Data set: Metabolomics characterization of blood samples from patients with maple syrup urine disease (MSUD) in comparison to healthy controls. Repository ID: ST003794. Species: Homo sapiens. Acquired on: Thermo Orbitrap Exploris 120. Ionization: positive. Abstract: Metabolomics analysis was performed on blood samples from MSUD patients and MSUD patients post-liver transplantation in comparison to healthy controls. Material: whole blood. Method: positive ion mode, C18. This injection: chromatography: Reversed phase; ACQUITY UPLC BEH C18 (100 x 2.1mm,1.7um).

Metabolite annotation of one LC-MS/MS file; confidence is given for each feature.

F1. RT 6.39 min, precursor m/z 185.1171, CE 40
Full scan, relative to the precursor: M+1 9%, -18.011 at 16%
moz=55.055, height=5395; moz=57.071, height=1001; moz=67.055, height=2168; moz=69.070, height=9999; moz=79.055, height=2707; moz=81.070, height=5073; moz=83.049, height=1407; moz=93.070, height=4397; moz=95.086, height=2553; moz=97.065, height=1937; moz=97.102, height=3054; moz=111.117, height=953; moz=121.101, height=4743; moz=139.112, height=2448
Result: The ion is C10H17O3+. Confidence 1.00.
Peak assignments: m/z 55.055 C4H7+ (C6H10O3 lost) | m/z 57.071 C4H9+ (C6H8O3 lost) | m/z 67.055 C5H7+ (C5H10O3 lost) | m/z 69.070 C5H9+ (C5H8O3 lost) | m/z 79.055 C6H7+ (C4H10O3 lost) | m/z 81.070 C6H9+ (C4H8O3 lost) | m/z 83.049 C5H7O+ (C5H10O2 lost) | m/z 93.070 C7H9+ (C3H8O3 lost) | m/z 95.086 C7H11+ (C3H6O3 lost) | m/z 97.065 C6H9O+ (C4H8O2 lost) | m/z 97.102 C7H13+ (C3H4O3 lost) | m/z 111.117 C8H15+ (C2H2O3 lost) | m/z 121.101 C9H13+ (CH2O2 + H2O lost) | m/z 139.112 C9H15O+ (CH2O2 lost)

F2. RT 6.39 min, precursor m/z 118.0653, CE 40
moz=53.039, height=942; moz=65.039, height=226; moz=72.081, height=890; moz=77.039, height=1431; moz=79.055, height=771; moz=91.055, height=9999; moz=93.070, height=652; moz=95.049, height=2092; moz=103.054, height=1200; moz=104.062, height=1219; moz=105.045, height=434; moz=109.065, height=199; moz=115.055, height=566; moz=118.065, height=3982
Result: The ion is C8H8N+. May be an in-source fragment. Confidence 1.00.
Peak assignments: m/z 53.039 C4H5+ (C4H3N lost) | m/z 77.039 C6H5+ (C2H3N lost) | m/z 79.055 C6H7+ (C2HN lost) | m/z 91.055 C7H7+ (HCN lost) | m/z 118.065 C8H8N+ precursor

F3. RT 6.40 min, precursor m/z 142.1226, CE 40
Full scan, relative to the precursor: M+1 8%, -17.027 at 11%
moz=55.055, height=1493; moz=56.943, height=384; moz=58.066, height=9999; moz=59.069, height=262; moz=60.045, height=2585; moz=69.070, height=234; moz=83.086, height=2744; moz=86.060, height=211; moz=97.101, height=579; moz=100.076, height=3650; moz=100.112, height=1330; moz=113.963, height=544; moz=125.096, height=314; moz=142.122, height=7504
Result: The ion is C8H16NO+. Confidence 0.99.
Peak assignments: m/z 55.055 C4H7+ (C4H9NO lost) | m/z 58.066 C3H8N+ (C5H8O lost) | m/z 60.045 C2H6NO+ (C6H10 lost) | m/z 83.086 C6H11+ (C2H5NO lost) | m/z 97.101 C7H13+ (CH3NO lost) | m/z 100.076 C5H10NO+ (C3H6 lost) | m/z 100.112 C6H14N+ (C2H2O lost) | m/z 142.122 C8H16NO+ precursor

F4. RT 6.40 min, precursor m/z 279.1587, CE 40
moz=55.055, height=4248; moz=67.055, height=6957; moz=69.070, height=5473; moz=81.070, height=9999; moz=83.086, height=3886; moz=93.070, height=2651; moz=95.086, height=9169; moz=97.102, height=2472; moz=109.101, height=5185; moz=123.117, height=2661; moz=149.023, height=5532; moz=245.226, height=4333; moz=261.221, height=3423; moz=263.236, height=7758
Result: Likely formula C16H22O4 ([M+H]+, ion C16H23O4+). Likely class: Benzene and substituted derivatives. Confidence 0.98.
Peak assignments: m/z 55.055 C4H7+ | m/z 67.055 C5H7+ | m/z 69.070 C5H9+ | m/z 81.070 C6H9+ (C10H14O4 lost) | m/z 83.086 C6H11+ (C10H12O4 lost) | m/z 93.070 C7H9+ (C9H14O4 lost) | m/z 95.086 C7H11+ (C9H12O4 lost) | m/z 97.102 C7H13+ (C9H10O4 lost) | m/z 109.101 C8H13+ (C8H10O4 lost) | m/z 123.117 C9H15+ (C7H8O4 lost) | m/z 149.023 C8H5O3+ (C8H18O lost)
Chance of each structure for C16H22O4 [M+H]+: 0.30 Dibutyl phthalate, CCCCOC(=O)c1ccccc1C(=O)OCCCC | 0.11 Diisobutyl phthalate, CC(C)COC(=O)c1ccccc1C(=O)OCC(C)C | 0.59 none of these

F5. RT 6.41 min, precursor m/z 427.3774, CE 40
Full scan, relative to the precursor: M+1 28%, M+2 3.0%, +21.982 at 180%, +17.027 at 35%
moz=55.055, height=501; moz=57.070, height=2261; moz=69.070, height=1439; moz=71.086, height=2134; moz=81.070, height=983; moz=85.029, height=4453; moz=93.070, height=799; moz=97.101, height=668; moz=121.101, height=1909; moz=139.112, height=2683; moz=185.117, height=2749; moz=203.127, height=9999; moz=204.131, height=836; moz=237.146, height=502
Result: Likely formula C26H50O4 ([M+H]+, ion C26H51O4+). Likely class: Fatty Acyls. Confidence 0.99.
Peak assignments: m/z 55.055 C4H7+ | m/z 57.070 C4H9+ | m/z 69.070 C5H9+ | m/z 71.086 C5H11+ | m/z 81.070 C6H9+ | m/z 85.029 C4H5O2+ | m/z 93.070 C7H9+ | m/z 97.101 C7H13+ | m/z 121.101 C9H13+ | m/z 139.112 C9H15O+ | m/z 185.117 C10H17O3+ | m/z 203.127 C10H19O4+
Chance of each structure for C26H50O4 [M+H]+: 0.11 bis (2ethylhexyl) sebacate, CCCCC(CC)COC(=O)CCCCCCCCC(=O)OCC(CC)CCCC | 0.08 Dioctyl sebacate, CCCCCCCCOC(=O)CCCCCCCCC(=O)OCCCCCCCC | 0.81 none of these

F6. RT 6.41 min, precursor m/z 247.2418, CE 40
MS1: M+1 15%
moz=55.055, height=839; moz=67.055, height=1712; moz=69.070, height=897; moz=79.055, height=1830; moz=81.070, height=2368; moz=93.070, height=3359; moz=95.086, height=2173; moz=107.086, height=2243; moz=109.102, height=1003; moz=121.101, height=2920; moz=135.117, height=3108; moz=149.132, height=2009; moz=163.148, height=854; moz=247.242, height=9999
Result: The ion is C18H31+. Confidence 1.00.
Peak assignments: m/z 55.055 C4H7+ (C14H24 lost) | m/z 67.055 C5H7+ (C13H24 lost) | m/z 69.070 C5H9+ (C13H22 lost) | m/z 79.055 C6H7+ (C12H24 lost) | m/z 81.070 C6H9+ (C12H22 lost) | m/z 93.070 C7H9+ (C11H22 lost) | m/z 95.086 C7H11+ (C11H20 lost) | m/z 107.086 C8H11+ (C10H20 lost) | m/z 109.102 C8H13+ (C10H18 lost) | m/z 121.101 C9H13+ (C9H18 lost) | m/z 135.117 C10H15+ (C8H16 lost) | m/z 149.132 C11H17+ (C7H14 lost) | m/z 163.148 C12H19+ (C6H12 lost) | m/z 247.242 C18H31+ precursor

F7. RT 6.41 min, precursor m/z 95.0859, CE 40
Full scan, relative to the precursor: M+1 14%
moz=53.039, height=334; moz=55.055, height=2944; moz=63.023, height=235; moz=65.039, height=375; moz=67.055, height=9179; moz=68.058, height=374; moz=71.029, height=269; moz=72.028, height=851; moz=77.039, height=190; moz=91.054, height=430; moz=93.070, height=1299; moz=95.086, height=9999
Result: The ion is C7H11+. Confidence 1.00.
Peak assignments: m/z 55.055 C4H7+ (C3H4 lost) | m/z 65.039 C5H5+ (C2H6 lost) | m/z 67.055 C5H7+ (C2H4 lost) | m/z 95.086 C7H11+ precursor
Chance of each structure for C7H12O [M+H-H2O]+: 0.13 2E,4Z-Heptadien-1-ol, CCC=CC=CCO | 0.87 none of these

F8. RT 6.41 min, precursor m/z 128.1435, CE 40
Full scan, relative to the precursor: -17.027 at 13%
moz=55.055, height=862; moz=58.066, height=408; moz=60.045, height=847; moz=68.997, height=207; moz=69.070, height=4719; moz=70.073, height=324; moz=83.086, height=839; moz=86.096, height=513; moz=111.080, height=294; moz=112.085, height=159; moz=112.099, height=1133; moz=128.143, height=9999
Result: Likely formula C8H17N ([M+H]+, ion C8H18N+). Confidence 0.99.
Peak assignments: m/z 55.055 C4H7+ (C4H11N lost) | m/z 58.066 C3H8N+ (C5H10 lost) | m/z 69.070 C5H9+ (C3H9N lost) | m/z 83.086 C6H11+ (C2H7N lost) | m/z 86.096 C5H12N+ (C3H6 lost) | m/z 128.143 C8H18N+ precursor

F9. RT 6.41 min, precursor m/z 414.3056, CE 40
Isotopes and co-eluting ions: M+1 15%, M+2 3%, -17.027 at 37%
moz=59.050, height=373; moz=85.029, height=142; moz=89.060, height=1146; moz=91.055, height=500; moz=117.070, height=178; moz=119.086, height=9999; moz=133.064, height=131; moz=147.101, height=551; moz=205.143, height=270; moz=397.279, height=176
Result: The ion is C19H44NO8+. This ion alone may not settle the call. Confidence 0.94.
Peak assignments: m/z 89.060 C4H9O2+ | m/z 91.055 C7H7+ | m/z 119.086 C9H11+ | m/z 147.101 C7H15O3+

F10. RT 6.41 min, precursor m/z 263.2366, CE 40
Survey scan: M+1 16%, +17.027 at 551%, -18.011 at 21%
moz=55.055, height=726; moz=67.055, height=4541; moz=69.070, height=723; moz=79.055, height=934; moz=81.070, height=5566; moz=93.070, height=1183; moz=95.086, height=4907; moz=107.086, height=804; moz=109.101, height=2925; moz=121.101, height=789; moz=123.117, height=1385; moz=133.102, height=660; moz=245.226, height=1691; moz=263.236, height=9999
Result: The ion is C18H31O+. Likely class: Fatty Acyls. Confidence 1.00.
Peak assignments: m/z 55.055 C4H7+ | m/z 67.055 C5H7+ (C13H24O lost) | m/z 69.070 C5H9+ (C13H22O lost) | m/z 79.055 C6H7+ (C12H24O lost) | m/z 81.070 C6H9+ (C12H22O lost) | m/z 93.070 C7H9+ (C11H22O lost) | m/z 95.086 C7H11+ (C11H20O lost) | m/z 107.086 C8H11+ (C10H20O lost) | m/z 109.101 C8H13+ (C10H18O lost) | m/z 121.101 C9H13+ (C9H18O lost) | m/z 123.117 C9H15+ (C9H16O lost) | m/z 133.102 C10H13+ (C8H18O lost) | m/z 245.226 C18H29+ (H2O lost) | m/z 263.236 C18H31O+ precursor

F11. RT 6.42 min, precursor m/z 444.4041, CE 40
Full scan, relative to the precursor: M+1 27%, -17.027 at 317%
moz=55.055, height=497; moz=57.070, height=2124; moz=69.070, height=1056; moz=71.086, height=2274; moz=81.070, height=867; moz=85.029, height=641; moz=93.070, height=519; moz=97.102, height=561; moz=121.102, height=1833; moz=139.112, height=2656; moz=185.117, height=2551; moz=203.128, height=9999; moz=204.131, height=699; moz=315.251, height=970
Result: The ion is C26H54NO4+. Likely class: Fatty Acyls. Confidence 1.00.
Peak assignments: m/z 55.055 C4H7+ | m/z 57.070 C4H9+ | m/z 69.070 C5H9+ | m/z 71.086 C5H11+ | m/z 81.070 C6H9+ | m/z 85.029 C4H5O2+ | m/z 93.070 C7H9+ | m/z 97.102 C7H13+ | m/z 121.102 C9H13+ | m/z 139.112 C9H15O+ | m/z 185.117 C10H17O3+ | m/z 203.128 C10H19O4+

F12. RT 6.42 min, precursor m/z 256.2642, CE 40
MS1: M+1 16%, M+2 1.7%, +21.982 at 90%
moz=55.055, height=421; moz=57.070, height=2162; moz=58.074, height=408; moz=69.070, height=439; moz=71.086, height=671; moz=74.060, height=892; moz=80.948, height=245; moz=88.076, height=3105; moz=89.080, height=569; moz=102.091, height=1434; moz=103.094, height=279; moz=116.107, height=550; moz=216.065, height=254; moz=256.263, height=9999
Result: The ion is C16H34NO+. Likely class: Fatty Acyls. Confidence 1.00.
Peak assignments: m/z 55.055 C4H7+ | m/z 57.070 C4H9+ (C12H25NO lost) | m/z 69.070 C5H9+ (C11H25NO lost) | m/z 71.086 C5H11+ (C11H23NO lost) | m/z 74.060 C3H8NO+ (C13H26 lost) | m/z 88.076 C4H10NO+ (C12H24 lost) | m/z 102.091 C5H12NO+ (C11H22 lost) | m/z 116.107 C6H14NO+ (C10H20 lost) | m/z 256.263 C16H34NO+ precursor

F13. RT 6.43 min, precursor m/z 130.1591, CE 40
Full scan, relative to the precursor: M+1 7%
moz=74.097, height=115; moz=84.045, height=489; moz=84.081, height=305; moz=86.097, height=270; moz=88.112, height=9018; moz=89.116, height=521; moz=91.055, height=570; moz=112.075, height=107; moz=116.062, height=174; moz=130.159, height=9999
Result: The ion is C8H20N+. Likely class: Organonitrogen compounds. Confidence 1.00.
Peak assignments: m/z 88.112 C5H14N+ (C3H6 lost) | m/z 130.159 C8H20N+ precursor

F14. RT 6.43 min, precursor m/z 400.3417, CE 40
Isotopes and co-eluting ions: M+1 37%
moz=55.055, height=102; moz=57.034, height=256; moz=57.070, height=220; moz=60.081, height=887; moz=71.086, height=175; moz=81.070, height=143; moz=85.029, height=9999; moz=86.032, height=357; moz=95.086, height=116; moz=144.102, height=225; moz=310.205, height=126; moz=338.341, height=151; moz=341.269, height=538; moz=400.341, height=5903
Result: The ion is C23H46NO4+. Likely class: Fatty Acyls. Confidence 1.00.
Peak assignments: m/z 60.081 C3H10N+ | m/z 85.029 C4H5O2+ | m/z 341.269 C20H37O4+ (C3H9N lost) | m/z 400.341 C23H46NO4+ precursor

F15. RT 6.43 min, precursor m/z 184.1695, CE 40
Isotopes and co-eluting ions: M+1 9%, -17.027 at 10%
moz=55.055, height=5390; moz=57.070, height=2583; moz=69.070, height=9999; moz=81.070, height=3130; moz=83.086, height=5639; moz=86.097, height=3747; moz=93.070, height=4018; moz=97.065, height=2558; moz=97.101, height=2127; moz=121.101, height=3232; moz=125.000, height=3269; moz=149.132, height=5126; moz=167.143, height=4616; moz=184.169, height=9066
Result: The ion is C11H22NO+. Confidence 0.99.
Peak assignments: m/z 55.055 C4H7+ (C7H15NO lost) | m/z 57.070 C4H9+ (C7H13NO lost) | m/z 69.070 C5H9+ (C6H13NO lost) | m/z 81.070 C6H9+ (C5H13NO lost) | m/z 83.086 C6H11+ (C5H11NO lost) | m/z 86.097 C5H12N+ (C6H10O lost) | m/z 93.070 C7H9+ (C4H13NO lost) | m/z 97.065 C6H9O+ (C5H13N lost) | m/z 97.101 C7H13+ (C4H9NO lost) | m/z 121.101 C9H13+ (C2H9NO lost) | m/z 149.132 C11H17+ (H2O + NH3 lost) | m/z 167.143 C11H19O+ (NH3 lost) | m/z 184.169 C11H22NO+ precursor

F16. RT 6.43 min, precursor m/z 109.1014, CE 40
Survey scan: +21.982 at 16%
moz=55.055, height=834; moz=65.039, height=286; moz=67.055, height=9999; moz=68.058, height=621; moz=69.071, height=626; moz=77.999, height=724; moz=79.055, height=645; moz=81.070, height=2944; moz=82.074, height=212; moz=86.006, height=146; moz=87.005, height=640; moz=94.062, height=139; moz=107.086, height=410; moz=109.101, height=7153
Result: The ion is C8H13+. May be an in-source fragment. Confidence 1.00.
Peak assignments: m/z 55.055 C4H7+ (C4H6 lost) | m/z 67.055 C5H7+ (C3H6 lost) | m/z 69.071 C5H9+ (C3H4 lost) | m/z 79.055 C6H7+ (C2H6 lost) | m/z 81.070 C6H9+ (C2H4 lost) | m/z 109.101 C8H13+ precursor

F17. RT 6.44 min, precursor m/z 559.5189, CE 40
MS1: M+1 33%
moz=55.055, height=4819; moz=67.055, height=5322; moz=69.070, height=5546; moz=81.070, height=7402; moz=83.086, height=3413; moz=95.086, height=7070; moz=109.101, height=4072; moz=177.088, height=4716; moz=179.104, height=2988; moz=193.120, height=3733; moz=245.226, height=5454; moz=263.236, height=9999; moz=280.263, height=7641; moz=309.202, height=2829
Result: The ion is C36H67N2O2+. Likely class: Fatty Acyls. Confidence 0.99.
Peak assignments: m/z 55.055 C4H7+ | m/z 67.055 C5H7+ | m/z 69.070 C5H9+ | m/z 81.070 C6H9+ | m/z 83.086 C6H11+ | m/z 95.086 C7H11+ | m/z 109.101 C8H13+ | m/z 245.226 C18H29+ | m/z 263.236 C18H31O+

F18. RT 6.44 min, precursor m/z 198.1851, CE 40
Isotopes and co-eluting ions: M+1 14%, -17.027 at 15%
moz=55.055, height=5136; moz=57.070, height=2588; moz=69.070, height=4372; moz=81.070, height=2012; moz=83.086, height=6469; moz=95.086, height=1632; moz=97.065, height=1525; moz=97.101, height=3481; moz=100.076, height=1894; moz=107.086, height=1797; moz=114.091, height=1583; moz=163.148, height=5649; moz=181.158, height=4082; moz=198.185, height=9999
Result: The ion is C12H24NO+. Likely class: Fatty Acyls. Confidence 1.00.
Peak assignments: m/z 55.055 C4H7+ (C8H17NO lost) | m/z 57.070 C4H9+ (C8H15NO lost) | m/z 69.070 C5H9+ (C7H15NO lost) | m/z 81.070 C6H9+ (C6H15NO lost) | m/z 83.086 C6H11+ (C6H13NO lost) | m/z 95.086 C7H11+ (C5H13NO lost) | m/z 97.065 C6H9O+ (C6H15N lost) | m/z 97.101 C7H13+ (C5H11NO lost) | m/z 100.076 C5H10NO+ (C7H14 lost) | m/z 107.086 C8H11+ (C4H13NO lost) | m/z 114.091 C6H12NO+ (C6H12 lost) | m/z 163.148 C12H19+ (H2O + NH3 lost) | m/z 181.158 C12H21O+ (NH3 lost) | m/z 198.185 C12H24NO+ precursor
Chance of each structure for C12H25NO2 [M+H-H2O]+: 0.07 3-hydroxydodecanamide, CCCCCCCCCC(O)CC(N)=O | 0.03 CCCCCCC(O)CCCCC(N)=O (in silico) | 0.90 none of these

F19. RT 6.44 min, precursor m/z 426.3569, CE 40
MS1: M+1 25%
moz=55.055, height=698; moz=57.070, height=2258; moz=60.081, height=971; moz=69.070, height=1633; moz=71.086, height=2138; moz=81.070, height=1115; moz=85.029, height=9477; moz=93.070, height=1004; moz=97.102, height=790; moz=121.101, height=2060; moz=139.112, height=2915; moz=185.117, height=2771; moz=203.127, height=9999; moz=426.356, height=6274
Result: CAR 18:1, C25H47NO4, [M+H]+; acylcarnitine by its class-specific fragments. Double-bond position and branching are not determined.
Peak assignments: m/z 55.055 C4H7+ | m/z 57.070 C4H9+ | m/z 60.081 C3H10N+ | m/z 69.070 C5H9+ | m/z 71.086 C5H11+ | m/z 81.070 C6H9+ | m/z 85.029 C4H5O2+ | m/z 93.070 C7H9+ | m/z 97.102 C7H13+ | m/z 121.101 C9H13+ | m/z 139.112 C9H15O+ | m/z 185.117 C10H17O3+ | m/z 203.127 C10H19O4+ | m/z 426.356 C25H48NO4+ precursor

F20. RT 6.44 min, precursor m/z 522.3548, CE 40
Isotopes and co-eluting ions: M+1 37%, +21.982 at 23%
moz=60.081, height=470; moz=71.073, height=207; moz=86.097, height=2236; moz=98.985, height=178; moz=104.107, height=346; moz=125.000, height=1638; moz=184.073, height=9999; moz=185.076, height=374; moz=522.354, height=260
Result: Level 3: LPC 18:1 | C26H52NO7P | [M+H]+. The chain is known only by its carbons and double bonds.
Peak assignments: m/z 60.081 C3H10N+ | m/z 86.097 C5H12N+ | m/z 125.000 C2H6O4P+ | m/z 184.073 C5H15NO4P+ | m/z 522.354 C26H53NO7P+ precursor

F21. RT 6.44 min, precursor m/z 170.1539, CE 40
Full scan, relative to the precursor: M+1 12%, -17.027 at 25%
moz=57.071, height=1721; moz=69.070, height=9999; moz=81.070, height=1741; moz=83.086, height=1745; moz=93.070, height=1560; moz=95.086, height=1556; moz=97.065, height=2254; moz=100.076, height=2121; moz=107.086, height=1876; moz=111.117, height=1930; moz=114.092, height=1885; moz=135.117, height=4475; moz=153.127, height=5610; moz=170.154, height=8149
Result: The ion is C10H20NO+. Confidence 1.00.
Peak assignments: m/z 57.071 C4H9+ (C6H11NO lost) | m/z 69.070 C5H9+ (C5H11NO lost) | m/z 81.070 C6H9+ (C4H11NO lost) | m/z 83.086 C6H11+ (C4H9NO lost) | m/z 93.070 C7H9+ (C3H11NO lost) | m/z 95.086 C7H11+ (C3H9NO lost) | m/z 97.065 C6H9O+ (C4H11N lost) | m/z 100.076 C5H10NO+ (C5H10 lost) | m/z 107.086 C8H11+ (C2H9NO lost) | m/z 111.117 C8H15+ (C2H5NO lost) | m/z 114.092 C6H12NO+ (C4H8 lost) | m/z 135.117 C10H15+ (H2O + NH3 lost) | m/z 153.127 C10H17O+ (NH3 lost) | m/z 170.154 C10H20NO+ precursor

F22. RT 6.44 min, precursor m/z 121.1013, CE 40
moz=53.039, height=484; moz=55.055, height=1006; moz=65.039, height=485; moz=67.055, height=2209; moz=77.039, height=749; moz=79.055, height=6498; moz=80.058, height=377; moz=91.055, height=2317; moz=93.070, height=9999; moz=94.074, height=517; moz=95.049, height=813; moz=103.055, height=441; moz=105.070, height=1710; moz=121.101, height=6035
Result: The ion is C9H13+. Confidence 1.00.
Peak assignments: m/z 53.039 C4H5+ (C5H8 lost) | m/z 55.055 C4H7+ (C5H6 lost) | m/z 65.039 C5H5+ (C4H8 lost) | m/z 67.055 C5H7+ (C4H6 lost) | m/z 77.039 C6H5+ (C3H8 lost) | m/z 79.055 C6H7+ (C3H6 lost) | m/z 91.055 C7H7+ (C2H6 lost) | m/z 93.070 C7H9+ (C2H4 lost) | m/z 105.070 C8H9+ (CH4 lost) | m/z 121.101 C9H13+ precursor

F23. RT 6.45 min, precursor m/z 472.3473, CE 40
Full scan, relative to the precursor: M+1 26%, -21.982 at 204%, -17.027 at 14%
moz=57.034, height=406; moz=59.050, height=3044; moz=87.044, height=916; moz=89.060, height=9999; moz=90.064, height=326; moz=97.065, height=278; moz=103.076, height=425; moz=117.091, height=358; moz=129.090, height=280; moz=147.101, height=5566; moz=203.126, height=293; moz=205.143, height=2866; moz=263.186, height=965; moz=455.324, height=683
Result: Likely formula C22H46O9 ([M+NH4]+, ion C22H50NO9+). Likely class: Organooxygen compounds. Confidence 0.99.
Peak assignments: m/z 57.034 C3H5O+ | m/z 59.050 C3H7O+ | m/z 87.044 C4H7O2+ | m/z 89.060 C4H9O2+ | m/z 103.076 C5H11O2+ | m/z 147.101 C7H15O3+ | m/z 205.143 C10H21O4+

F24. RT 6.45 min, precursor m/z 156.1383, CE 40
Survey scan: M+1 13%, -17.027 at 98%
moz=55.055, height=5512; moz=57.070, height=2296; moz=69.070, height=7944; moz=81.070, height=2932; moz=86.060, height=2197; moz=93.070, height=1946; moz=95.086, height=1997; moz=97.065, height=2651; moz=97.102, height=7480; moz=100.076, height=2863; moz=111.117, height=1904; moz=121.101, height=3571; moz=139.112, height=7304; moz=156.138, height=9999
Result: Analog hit: Allyl hexanoate | C=CCOC(=O)CCCCC | [M+H]+ | delta -0.9840 | +HN -O. Likely C9H17NO, observed as [M+H]+. Most simply O replaced by NH (such as acid to amide), position undetermined. The link is tentative.
Peak assignments: m/z 55.055 C4H7+ (C5H11NO lost) | m/z 57.070 C4H9+ (C5H9NO lost) | m/z 69.070 C5H9+ (C4H9NO lost) | m/z 81.070 C6H9+ (C3H9NO lost) | m/z 86.060 C4H8NO+ (C5H10 lost) | m/z 93.070 C7H9+ (C2H9NO lost) | m/z 95.086 C7H11+ (C2H7NO lost) | m/z 97.065 C6H9O+ (C3H9N lost) | m/z 97.102 C7H13+ (C2H5NO lost) | m/z 100.076 C5H10NO+ (C4H8 lost) | m/z 111.117 C8H15+ (CH3NO lost) | m/z 121.101 C9H13+ (H2O + NH3 lost) | m/z 139.112 C9H15O+ (NH3 lost) | m/z 156.138 C9H18NO+ precursor

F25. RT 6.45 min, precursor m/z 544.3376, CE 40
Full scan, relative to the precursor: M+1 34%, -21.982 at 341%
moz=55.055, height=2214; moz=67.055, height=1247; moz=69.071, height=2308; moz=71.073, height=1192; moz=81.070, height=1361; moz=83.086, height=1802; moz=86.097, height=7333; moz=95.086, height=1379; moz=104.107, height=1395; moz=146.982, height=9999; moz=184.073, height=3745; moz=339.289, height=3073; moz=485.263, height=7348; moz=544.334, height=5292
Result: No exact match. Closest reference: LPC 16:0 ([M+Na]+ 518.3217), shifted by +26.0157 (+C2H2). That gives C26H52NO7P ([M+Na]+). The scaffold is a hypothesis.
Peak assignments: m/z 67.055 C5H7+ | m/z 69.071 C5H9+ | m/z 81.070 C6H9+ | m/z 83.086 C6H11+ | m/z 86.097 C5H12N+ | m/z 95.086 C7H11+ | m/z 104.107 C5H14NO+ | m/z 146.982 C2H5NaO4P+ | m/z 339.289 C21H39O3+ | m/z 485.263 C23H43NaO7P+ (C3H9N lost) | m/z 544.334 C26H52NNaO7P+ precursor

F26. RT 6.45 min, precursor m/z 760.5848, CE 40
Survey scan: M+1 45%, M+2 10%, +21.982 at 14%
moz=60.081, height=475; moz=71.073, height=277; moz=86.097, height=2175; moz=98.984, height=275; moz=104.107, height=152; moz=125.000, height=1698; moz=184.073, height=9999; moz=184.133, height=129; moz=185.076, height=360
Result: Fragments are those of a phosphatidylcholine. Mass fits PC 34:1, C42H82NO8P, as [M+H]+. Only the total of carbons and double bonds is known.
Peak assignments: m/z 60.081 C3H10N+ | m/z 86.097 C5H12N+ | m/z 125.000 C2H6O4P+ | m/z 184.073 C5H15NO4P+

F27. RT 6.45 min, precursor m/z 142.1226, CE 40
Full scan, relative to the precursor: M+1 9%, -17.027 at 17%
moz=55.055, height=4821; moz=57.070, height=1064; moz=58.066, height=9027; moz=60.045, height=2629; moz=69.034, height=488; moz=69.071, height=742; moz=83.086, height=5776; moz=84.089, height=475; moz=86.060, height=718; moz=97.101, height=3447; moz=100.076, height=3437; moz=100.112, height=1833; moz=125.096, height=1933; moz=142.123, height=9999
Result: The ion is C8H16NO+. Confidence 0.99.
Peak assignments: m/z 55.055 C4H7+ (C4H9NO lost) | m/z 57.070 C4H9+ (C4H7NO lost) | m/z 58.066 C3H8N+ (C5H8O lost) | m/z 60.045 C2H6NO+ (C6H10 lost) | m/z 69.034 C4H5O+ (C4H11N lost) | m/z 69.071 C5H9+ (C3H7NO lost) | m/z 83.086 C6H11+ (C2H5NO lost) | m/z 86.060 C4H8NO+ (C4H8 lost) | m/z 97.101 C7H13+ (CH3NO lost) | m/z 100.076 C5H10NO+ (C3H6 lost) | m/z 100.112 C6H14N+ (C2H2O lost) | m/z 125.096 C8H13O+ (NH3 lost) | m/z 142.123 C8H16NO+ precursor

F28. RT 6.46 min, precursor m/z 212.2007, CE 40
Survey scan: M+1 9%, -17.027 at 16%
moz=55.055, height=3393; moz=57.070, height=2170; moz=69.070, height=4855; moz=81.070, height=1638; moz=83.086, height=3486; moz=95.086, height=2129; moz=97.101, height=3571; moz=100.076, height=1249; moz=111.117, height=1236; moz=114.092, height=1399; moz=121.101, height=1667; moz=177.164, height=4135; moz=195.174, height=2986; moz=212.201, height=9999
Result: The ion is C13H26NO+. Confidence 1.00.
Peak assignments: m/z 55.055 C4H7+ (C9H19NO lost) | m/z 57.070 C4H9+ (C9H17NO lost) | m/z 69.070 C5H9+ (C8H17NO lost) | m/z 81.070 C6H9+ (C7H17NO lost) | m/z 83.086 C6H11+ (C7H15NO lost) | m/z 95.086 C7H11+ (C6H15NO lost) | m/z 97.101 C7H13+ (C6H13NO lost) | m/z 100.076 C5H10NO+ (C8H16 lost) | m/z 111.117 C8H15+ (C5H11NO lost) | m/z 114.092 C6H12NO+ (C7H14 lost) | m/z 177.164 C13H21+ (H2O + NH3 lost) | m/z 195.174 C13H23O+ (NH3 lost) | m/z 212.201 C13H26NO+ precursor

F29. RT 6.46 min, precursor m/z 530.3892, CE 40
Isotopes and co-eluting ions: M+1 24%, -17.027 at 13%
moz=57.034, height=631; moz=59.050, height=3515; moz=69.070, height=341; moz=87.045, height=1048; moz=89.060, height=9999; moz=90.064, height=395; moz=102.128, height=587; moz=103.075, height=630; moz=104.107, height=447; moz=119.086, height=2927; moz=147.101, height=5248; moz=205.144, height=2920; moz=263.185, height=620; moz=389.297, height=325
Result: Likely formula C25H52O10 ([M+NH4]+, ion C25H56NO10+). Confidence 0.95.
Peak assignments: m/z 57.034 C3H5O+ | m/z 59.050 C3H7O+ | m/z 87.045 C4H7O2+ | m/z 89.060 C4H9O2+ | m/z 103.075 C5H11O2+ | m/z 119.086 C9H11+ | m/z 147.101 C7H15O3+ | m/z 205.144 C10H21O4+ | m/z 263.185 C13H27O5+
Chance of each structure for C25H52O10 [M+NH4]+: 0.08 CC(CO)OCC(C)OCC(C)OCC(C)OCC(C)OCC(C)OCC(C)OCCOCCO (in silico) | 0.03 COCC(O)COC(C)COC(C)COC(C)COC(C)COC(C)COC(C)COC(C)CO | 0.89 none of these

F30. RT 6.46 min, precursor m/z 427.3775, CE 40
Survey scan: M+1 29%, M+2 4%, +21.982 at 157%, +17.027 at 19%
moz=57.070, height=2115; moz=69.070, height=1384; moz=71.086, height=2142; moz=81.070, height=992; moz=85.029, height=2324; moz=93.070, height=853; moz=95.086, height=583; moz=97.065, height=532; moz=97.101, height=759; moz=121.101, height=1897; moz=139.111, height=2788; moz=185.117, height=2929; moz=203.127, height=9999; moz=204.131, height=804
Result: Likely formula C26H50O4 ([M+H]+, ion C26H51O4+). Likely class: Fatty Acyls. Confidence 0.99.
Peak assignments: m/z 57.070 C4H9+ | m/z 69.070 C5H9+ | m/z 71.086 C5H11+ | m/z 81.070 C6H9+ | m/z 85.029 C4H5O2+ | m/z 93.070 C7H9+ | m/z 95.086 C7H11+ | m/z 97.065 C6H9O+ | m/z 97.101 C7H13+ | m/z 121.101 C9H13+ | m/z 139.111 C9H15O+ | m/z 185.117 C10H17O3+ | m/z 203.127 C10H19O4+
Chance of each structure for C26H50O4 [M+H]+: 0.11 bis (2ethylhexyl) sebacate, CCCCC(CC)COC(=O)CCCCCCCCC(=O)OCC(CC)CCCC | 0.08 Dioctyl sebacate, CCCCCCCCOC(=O)CCCCCCCCC(=O)OCCCCCCCC | 0.81 none of these

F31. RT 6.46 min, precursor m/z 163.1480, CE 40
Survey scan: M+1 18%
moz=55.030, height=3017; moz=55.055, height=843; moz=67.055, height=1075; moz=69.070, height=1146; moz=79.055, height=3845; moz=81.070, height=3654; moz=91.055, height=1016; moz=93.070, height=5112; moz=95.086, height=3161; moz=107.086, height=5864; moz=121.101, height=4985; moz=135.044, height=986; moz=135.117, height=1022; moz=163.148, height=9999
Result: The ion is C12H19+. Confidence 1.00.
Peak assignments: m/z 55.055 C4H7+ (C8H12 lost) | m/z 67.055 C5H7+ (C7H12 lost) | m/z 69.070 C5H9+ (C7H10 lost) | m/z 79.055 C6H7+ (C6H12 lost) | m/z 81.070 C6H9+ (C6H10 lost) | m/z 91.055 C7H7+ (C5H12 lost) | m/z 93.070 C7H9+ (C5H10 lost) | m/z 95.086 C7H11+ (C5H8 lost) | m/z 107.086 C8H11+ (C4H8 lost) | m/z 121.101 C9H13+ (C3H6 lost) | m/z 135.117 C10H15+ (C2H4 lost) | m/z 163.148 C12H19+ precursor

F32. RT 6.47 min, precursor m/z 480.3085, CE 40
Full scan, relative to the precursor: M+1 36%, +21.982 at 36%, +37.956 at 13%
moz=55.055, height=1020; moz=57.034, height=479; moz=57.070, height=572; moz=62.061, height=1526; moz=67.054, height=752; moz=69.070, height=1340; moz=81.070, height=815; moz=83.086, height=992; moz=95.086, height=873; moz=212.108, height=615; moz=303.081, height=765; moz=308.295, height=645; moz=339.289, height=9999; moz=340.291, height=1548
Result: [M+H]+ of LPE 18:1, C23H46NO7P (rule-based lipid annotation). Double-bond position and branching are not determined.
Peak assignments: m/z 55.055 C4H7+ | m/z 57.034 C3H5O+ | m/z 57.070 C4H9+ | m/z 62.061 C2H8NO+ | m/z 67.054 C5H7+ | m/z 69.070 C5H9+ | m/z 81.070 C6H9+ | m/z 83.086 C6H11+ | m/z 95.086 C7H11+ | m/z 212.108 C14H14NO+ | m/z 308.295 C20H38NO+ (C3H9O6P lost) | m/z 339.289 C21H39O3+ (C2H8NO4P lost)

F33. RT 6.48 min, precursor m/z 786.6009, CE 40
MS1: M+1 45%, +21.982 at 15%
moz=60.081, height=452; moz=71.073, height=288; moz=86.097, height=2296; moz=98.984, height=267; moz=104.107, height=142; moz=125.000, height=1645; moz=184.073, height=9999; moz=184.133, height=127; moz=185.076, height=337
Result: Fragments are those of a phosphatidylcholine. Mass fits PC 36:2, C44H84NO8P, as [M+H]+. Sum composition; the individual chains are not resolved.
Peak assignments: m/z 60.081 C3H10N+ | m/z 86.097 C5H12N+ | m/z 125.000 C2H6O4P+ | m/z 184.073 C5H15NO4P+
